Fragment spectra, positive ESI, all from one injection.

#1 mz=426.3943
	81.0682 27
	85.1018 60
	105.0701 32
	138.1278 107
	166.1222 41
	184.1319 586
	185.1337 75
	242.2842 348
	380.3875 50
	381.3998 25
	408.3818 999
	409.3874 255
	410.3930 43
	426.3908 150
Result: C26H52NO3+; most likely C26H51NO3 as [M+H]+. No structure assigned. Class: Fatty Acyls. Estimated probability 0.97. Observed at 6.6 min.
Peak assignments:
85.1018 = C6H13+
138.1278 = C9H16N+
166.1222 = C10H16NO+
184.1319 = C10H18NO2+
242.2842 = C16H36N+
380.3875 = C25H50NO+ (CH2O2 lost)
408.3818 = C26H50NO2+ (H2O lost)
426.3908 = C26H52NO3+ (precursor)
Candidates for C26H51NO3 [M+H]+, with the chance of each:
CCCCCCCCCCCCCCCCNC(=O)CCCCCCCCC(=O)O (in silico), p=18%
something else, p=82%

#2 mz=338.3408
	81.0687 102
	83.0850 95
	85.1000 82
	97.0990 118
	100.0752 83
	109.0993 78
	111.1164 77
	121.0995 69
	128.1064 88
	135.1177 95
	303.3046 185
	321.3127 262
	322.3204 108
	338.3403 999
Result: C22H44NO+; most likely C22H43NO as [M+H]+. No structure assigned. Class: Fatty Acyls. Estimated probability 0.95. Observed at 6.6 min.
Peak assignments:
81.0687 = C6H9+
83.0850 = C6H11+
85.1000 = C6H13+
100.0752 = C5H10NO+
111.1164 = C8H15+
128.1064 = C7H14NO+
135.1177 = C10H15+
303.3046 = C22H39+ (H2O + NH3 lost)
321.3127 = C22H41O+ (NH3 lost)
338.3403 = C22H44NO+ (precursor)

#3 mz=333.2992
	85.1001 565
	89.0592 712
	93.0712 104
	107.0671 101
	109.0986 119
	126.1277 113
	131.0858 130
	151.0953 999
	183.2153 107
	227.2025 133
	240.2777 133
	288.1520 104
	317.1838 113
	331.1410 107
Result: C19H41O4+; most likely C19H40O4 as [M+H]+. No structure assigned. Class: Organooxygen compounds. Estimated probability 0.97. Observed at 5.1 min.
Peak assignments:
85.1001 = C6H13+
151.0953 = C6H15O4+
Candidates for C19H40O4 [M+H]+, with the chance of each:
2-[2-(2-tridecoxyethoxy)ethoxy]ethanol, CCCCCCCCCCCCCOCCOCCOCCO, p=44%
2-[2-[2-(2-pentyloctoxy)ethoxy]ethoxy]ethanol, CCCCCCC(CCCCC)COCCOCCOCCO, p=3%
2-[2-(2-tridecan-2-yloxyethoxy)ethoxy]ethanol, CCCCCCCCCCCC(C)OCCOCCOCCO, p=3%
2-[2-(2-tridecan-6-yloxyethoxy)ethoxy]ethanol, CCCCCCCC(CCCCC)OCCOCCOCCO, p=3%
2-[2-(2-tridecan-5-yloxyethoxy)ethoxy]ethanol, CCCCCCCCC(CCCC)OCCOCCOCCO, p=3%
something else, p=44%

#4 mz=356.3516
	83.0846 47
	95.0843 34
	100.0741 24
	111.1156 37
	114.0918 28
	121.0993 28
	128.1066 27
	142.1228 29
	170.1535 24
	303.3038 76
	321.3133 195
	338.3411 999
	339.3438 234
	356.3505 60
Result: C22H46NO2+; most likely C22H45NO2 as [M+H]+. No structure assigned. Class: Fatty Acyls. Estimated probability 0.85. Observed at 5.7 min.
Peak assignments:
83.0846 = C6H11+
303.3038 = C22H39+ (2 H2O + NH3 lost)
321.3133 = C22H41O+ (H2O + NH3 lost)
338.3411 = C22H44NO+ (H2O lost)
356.3505 = C22H46NO2+ (precursor)

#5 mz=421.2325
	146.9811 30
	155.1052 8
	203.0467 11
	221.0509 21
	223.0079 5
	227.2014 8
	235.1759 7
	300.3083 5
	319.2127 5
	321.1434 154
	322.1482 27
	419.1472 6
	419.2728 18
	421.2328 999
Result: C18H39NaO7P+; most likely C18H39O7P as [M+Na]+. No structure assigned. Estimated probability 0.95. Observed at 4.3 min.
Peak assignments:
146.9811 = C2H5NaO4P+
227.2014 = C14H27O2+
321.1434 = C12H27NaO6P+
421.2328 = C18H39NaO7P+ (precursor)
Candidates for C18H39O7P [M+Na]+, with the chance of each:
Tri(butoxyethyl)phosphate, CCCCOCCOP(=O)(OCCOCCCC)OCCOCCCC, p=16%
something else, p=84%

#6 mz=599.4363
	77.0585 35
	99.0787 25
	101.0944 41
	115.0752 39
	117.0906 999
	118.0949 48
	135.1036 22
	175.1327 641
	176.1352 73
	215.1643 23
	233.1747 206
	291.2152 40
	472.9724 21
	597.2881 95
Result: PPG (10), CC(O)COC(C)COC(C)COC(C)COC(C)COC(C)COC(C)COC(C)COC(C)COC(C)CO or a close isomer (C30H62O11, [M+H]+). Class: Organooxygen compounds. Estimated probability 0.93. Observed at 3.2 min.
Peak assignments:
117.0906 = C6H13O2+
175.1327 = C9H19O3+
233.1747 = C12H25O4+
291.2152 = C15H31O5+
Candidates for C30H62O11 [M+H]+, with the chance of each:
PPG (10), CC(O)COC(C)COC(C)COC(C)COC(C)COC(C)COC(C)COC(C)COC(C)COC(C)CO, p=32%
CC(O)COC(C)COC(C)COC(C)COC(C)COCC(C)OCC(C)OCC(C)OCC(C)OCC(C)O, p=9%
something else, p=59%

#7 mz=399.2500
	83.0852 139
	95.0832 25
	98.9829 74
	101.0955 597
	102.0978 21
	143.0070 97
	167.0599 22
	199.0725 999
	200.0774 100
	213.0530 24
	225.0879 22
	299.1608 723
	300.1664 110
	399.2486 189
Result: [M+H]+ of C18H39O7P. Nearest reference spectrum Tri(butoxyethyl)phosphate, CCCCOCCOP(=O)(OCCOCCCC)OCCOCCCC; the fit is partial, so an isomer is as likely. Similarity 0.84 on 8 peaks. Observed at 4.3 min.
Peak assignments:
83.0852 = C6H11+
101.0955 = C6H13O+
199.0725 = C6H16O5P+
225.0879 = C8H18O5P+
299.1608 = C12H28O6P+
399.2486 = C18H40O7P+ (precursor)

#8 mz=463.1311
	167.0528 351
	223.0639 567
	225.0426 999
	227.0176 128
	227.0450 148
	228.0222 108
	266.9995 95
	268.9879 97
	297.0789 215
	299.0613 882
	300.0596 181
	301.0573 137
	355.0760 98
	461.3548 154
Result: Composition C23H22F3N2O3S+; not identified further. Estimated probability 0.92. Observed at 5.4 min.
Peak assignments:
227.0176 = C10H8FO3S+
299.0613 = C16H9F2N2O2+
301.0573 = C16H8F3N2O+
355.0760 = C21H14F3S+

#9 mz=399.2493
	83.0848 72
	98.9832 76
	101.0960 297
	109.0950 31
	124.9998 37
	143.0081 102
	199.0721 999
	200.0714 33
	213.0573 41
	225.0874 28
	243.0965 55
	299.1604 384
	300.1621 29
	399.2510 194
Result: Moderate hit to Tri(butoxyethyl)phosphate, CCCCOCCOP(=O)(OCCOCCCC)OCCOCCCC; C18H39O7P as [M+H]+. The formula is firmer than the structure. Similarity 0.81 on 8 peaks. Observed at 4.2 min.
Peak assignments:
83.0848 = C6H11+
98.9832 = H4O4P+
101.0960 = C6H13O+
124.9998 = C2H6O4P+
199.0721 = C6H16O5P+
225.0874 = C8H18O5P+
299.1604 = C12H28O6P+
399.2510 = C18H40O7P+ (precursor)

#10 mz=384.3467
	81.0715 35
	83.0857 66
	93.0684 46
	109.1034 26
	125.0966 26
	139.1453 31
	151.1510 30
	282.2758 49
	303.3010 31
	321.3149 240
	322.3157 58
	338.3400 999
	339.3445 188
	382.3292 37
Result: C23H46NO3+; most likely C23H45NO3 as [M+H]+. No structure assigned. Estimated probability 0.93. Observed at 6.4 min.
Peak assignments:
83.0857 = C6H11+
321.3149 = C22H41O+ (CH5NO2 lost)
338.3400 = C22H44NO+ (CH2O2 lost)
Candidates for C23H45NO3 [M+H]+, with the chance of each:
2-amino-8-oxotricosanoic acid, CCCCCCCCCCCCCCCC(=O)CCCCCC(N)C(=O)O, p=13%
23-amino-23-oxotricosanoic acid, NC(=O)CCCCCCCCCCCCCCCCCCCCCC(=O)O, p=6%
something else, p=81%

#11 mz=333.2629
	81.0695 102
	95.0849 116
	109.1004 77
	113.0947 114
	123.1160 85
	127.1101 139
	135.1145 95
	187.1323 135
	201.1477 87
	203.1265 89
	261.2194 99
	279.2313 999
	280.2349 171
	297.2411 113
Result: C18H37O5+; most likely C18H36O5 as [M+H]+. No structure assigned. Estimated probability 0.98. Observed at 3.4 min.
Peak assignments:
81.0695 = C6H9+
95.0849 = C7H11+
109.1004 = C8H13+
123.1160 = C9H15+
187.1323 = C10H19O3+
201.1477 = C11H21O3+
203.1265 = C10H19O4+
261.2194 = C18H29O+ (H8O4 lost)
279.2313 = C18H31O2+ (3 H2O lost)
297.2411 = C18H33O3+ (2 H2O lost)
Candidates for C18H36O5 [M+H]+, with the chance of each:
10,11,12-trihydroxyoctadecanoic acid, CCCCCCC(O)C(O)C(O)CCCCCCCCC(=O)O, p=9%
9,11,12-trihydroxyoctadecanoic acid, CCCCCCC(O)C(O)CC(O)CCCCCCCC(=O)O, p=4%
9,10,12-trihydroxyoctadecanoic acid, CCCCCCC(O)CC(O)C(O)CCCCCCCC(=O)O, p=4%
Isophloionolic acid, O=C(O)CCCCCCCC(O)C(O)CCCCCCCCO, p=3%
something else, p=80%

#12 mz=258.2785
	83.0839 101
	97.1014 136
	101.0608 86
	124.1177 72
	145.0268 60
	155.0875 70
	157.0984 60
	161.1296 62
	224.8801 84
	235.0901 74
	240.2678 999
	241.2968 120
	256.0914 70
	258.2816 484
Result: C16H36NO+; most likely C16H35NO as [M+H]+. No structure assigned. Estimated probability 0.92. Observed at 4.1 min.
Peak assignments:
97.1014 = C7H13+
240.2678 = C16H34N+ (H2O lost)
258.2816 = C16H36NO+ (precursor)
Candidates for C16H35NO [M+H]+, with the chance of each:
1-aminohexadecan-2-ol, CCCCCCCCCCCCCCC(O)CN, p=20%
something else, p=80%

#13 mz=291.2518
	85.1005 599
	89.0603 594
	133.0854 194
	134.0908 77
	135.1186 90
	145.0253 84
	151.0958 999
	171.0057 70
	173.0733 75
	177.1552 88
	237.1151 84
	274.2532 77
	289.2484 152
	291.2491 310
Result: C16H35O4+; most likely C16H34O4 as [M+H]+. No structure assigned. Class: Organooxygen compounds. Estimated probability 0.93. Observed at 4.0 min.
Peak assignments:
85.1005 = C6H13+
151.0958 = C6H15O4+
291.2491 = C16H35O4+ (precursor)
Candidates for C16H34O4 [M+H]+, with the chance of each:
2-[2-(2-decoxyethoxy)ethoxy]ethanol, CCCCCCCCCCOCCOCCOCCO, p=38%
2-[2-[2-(3-methylnonoxy)ethoxy]ethoxy]ethanol, CCCCCCC(C)CCOCCOCCOCCO, p=5%
something else, p=57%

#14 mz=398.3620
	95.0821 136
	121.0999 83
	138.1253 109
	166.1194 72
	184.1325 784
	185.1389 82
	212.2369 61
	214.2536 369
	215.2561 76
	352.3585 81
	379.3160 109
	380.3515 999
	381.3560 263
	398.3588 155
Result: Composition C24H48NO3+; not identified further. Estimated probability 0.98. Observed at 5.9 min.
Peak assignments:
184.1325 = C10H18NO2+
212.2369 = C14H30N+
214.2536 = C14H32N+
352.3585 = C23H46NO+ (CH2O2 lost)
380.3515 = C24H46NO2+ (H2O lost)
398.3588 = C24H48NO3+ (precursor)

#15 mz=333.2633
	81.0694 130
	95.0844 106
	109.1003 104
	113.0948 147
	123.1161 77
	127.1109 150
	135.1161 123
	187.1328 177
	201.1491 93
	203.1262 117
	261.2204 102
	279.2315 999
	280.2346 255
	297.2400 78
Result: C18H37O5+; most likely C18H36O5 as [M+H]+. No structure assigned. Estimated probability 0.99. Observed at 3.3 min.
Peak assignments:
81.0694 = C6H9+
95.0844 = C7H11+
109.1003 = C8H13+
113.0948 = C7H13O+
123.1161 = C9H15+
127.1109 = C8H15O+
135.1161 = C10H15+
187.1328 = C10H19O3+
201.1491 = C11H21O3+
203.1262 = C10H19O4+
261.2204 = C18H29O+ (H8O4 lost)
279.2315 = C18H31O2+ (3 H2O lost)
297.2400 = C18H33O3+ (2 H2O lost)
Candidates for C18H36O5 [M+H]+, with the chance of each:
10,11,12-trihydroxyoctadecanoic acid, CCCCCCC(O)C(O)C(O)CCCCCCCCC(=O)O, p=9%
9,11,12-trihydroxyoctadecanoic acid, CCCCCCC(O)C(O)CC(O)CCCCCCCC(=O)O, p=4%
9,10,12-trihydroxyoctadecanoic acid, CCCCCCC(O)CC(O)C(O)CCCCCCCC(=O)O, p=4%
Isophloionolic acid, O=C(O)CCCCCCCC(O)C(O)CCCCCCCCO, p=3%
something else, p=80%

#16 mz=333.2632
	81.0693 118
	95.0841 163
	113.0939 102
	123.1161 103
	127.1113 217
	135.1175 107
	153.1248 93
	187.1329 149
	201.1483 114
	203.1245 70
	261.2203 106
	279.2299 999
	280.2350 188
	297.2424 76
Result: C18H37O5+; most likely C18H36O5 as [M+H]+. No structure assigned. Estimated probability 0.98. Observed at 3.4 min.
Peak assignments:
81.0693 = C6H9+
123.1161 = C9H15+
127.1113 = C8H15O+
135.1175 = C10H15+
187.1329 = C10H19O3+
201.1483 = C11H21O3+
261.2203 = C18H29O+ (H8O4 lost)
279.2299 = C18H31O2+ (3 H2O lost)
297.2424 = C18H33O3+ (2 H2O lost)
Candidates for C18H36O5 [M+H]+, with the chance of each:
10,11,12-trihydroxyoctadecanoic acid, CCCCCCC(O)C(O)C(O)CCCCCCCCC(=O)O, p=9%
9,11,12-trihydroxyoctadecanoic acid, CCCCCCC(O)C(O)CC(O)CCCCCCCC(=O)O, p=4%
9,10,12-trihydroxyoctadecanoic acid, CCCCCCC(O)CC(O)C(O)CCCCCCCC(=O)O, p=4%
Isophloionolic acid, O=C(O)CCCCCCCC(O)C(O)CCCCCCCCO, p=3%
something else, p=80%

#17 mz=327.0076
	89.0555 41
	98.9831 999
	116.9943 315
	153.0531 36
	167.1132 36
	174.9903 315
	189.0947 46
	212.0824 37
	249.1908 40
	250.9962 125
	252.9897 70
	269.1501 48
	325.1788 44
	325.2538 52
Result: C9H19Cl3O4P+; most likely C9H18Cl3O4P as [M+H]+. No structure assigned. Class: Organic phosphoric acids and derivatives. Estimated probability 0.93. Observed at 3.5 min.
Candidates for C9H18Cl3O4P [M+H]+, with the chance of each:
Tris(1-chloro-2-propyl)phosphate, CC(CCl)OP(=O)(OC(C)CCl)OC(C)CCl, p=29%
Tris(2-chloropropyl) phosphate, CC(Cl)COP(=O)(OCC(C)Cl)OCC(C)Cl, p=18%
something else, p=53%

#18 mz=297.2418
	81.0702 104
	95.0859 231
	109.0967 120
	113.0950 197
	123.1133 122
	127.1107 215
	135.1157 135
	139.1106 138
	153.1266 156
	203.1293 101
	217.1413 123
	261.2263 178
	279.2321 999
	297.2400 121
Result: Composition C18H33O3+; not identified further. Estimated probability 1.00. Observed at 3.3 min.
Peak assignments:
81.0702 = C6H9+
95.0859 = C7H11+
113.0950 = C7H13O+
127.1107 = C8H15O+
135.1157 = C10H15+
139.1106 = C9H15O+
153.1266 = C10H17O+
279.2321 = C18H31O2+ (H2O lost)

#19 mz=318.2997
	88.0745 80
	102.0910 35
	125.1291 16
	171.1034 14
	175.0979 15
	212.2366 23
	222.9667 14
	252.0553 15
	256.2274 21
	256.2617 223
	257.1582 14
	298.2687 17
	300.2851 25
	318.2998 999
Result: Composition C18H40NO3+; not identified further. Estimated probability 0.96. Observed at 3.7 min.
Peak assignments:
88.0745 = C4H10NO+
102.0910 = C5H12NO+
212.2366 = C14H30N+
256.2274 = C15H30NO2+ (C3H10O lost)
256.2617 = C16H34NO+ (C2H6O2 lost)
318.2998 = C18H40NO3+ (precursor)

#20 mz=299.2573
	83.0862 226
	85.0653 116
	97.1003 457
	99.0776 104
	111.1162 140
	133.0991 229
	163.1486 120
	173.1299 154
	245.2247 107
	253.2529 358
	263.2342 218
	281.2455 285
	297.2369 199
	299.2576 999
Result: Composition C18H35O3+; not identified further. Estimated probability 1.00. Observed at 5.1 min.
Peak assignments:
83.0862 = C6H11+
85.0653 = C5H9O+
97.1003 = C7H13+
111.1162 = C8H15+
163.1486 = C12H19+
245.2247 = C18H29+ (3 H2O lost)
253.2529 = C17H33O+ (CH2O2 lost)
281.2455 = C18H33O2+ (H2O lost)
299.2576 = C18H35O3+ (precursor)
Candidates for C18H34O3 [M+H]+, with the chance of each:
FA 18:1+1O, CCCCCCCCC1OC1CCCCCCCC(=O)O, p=10%
something else, p=90%

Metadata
Instrument: maXis
Run type: blank
Title: AMG 500 09202016
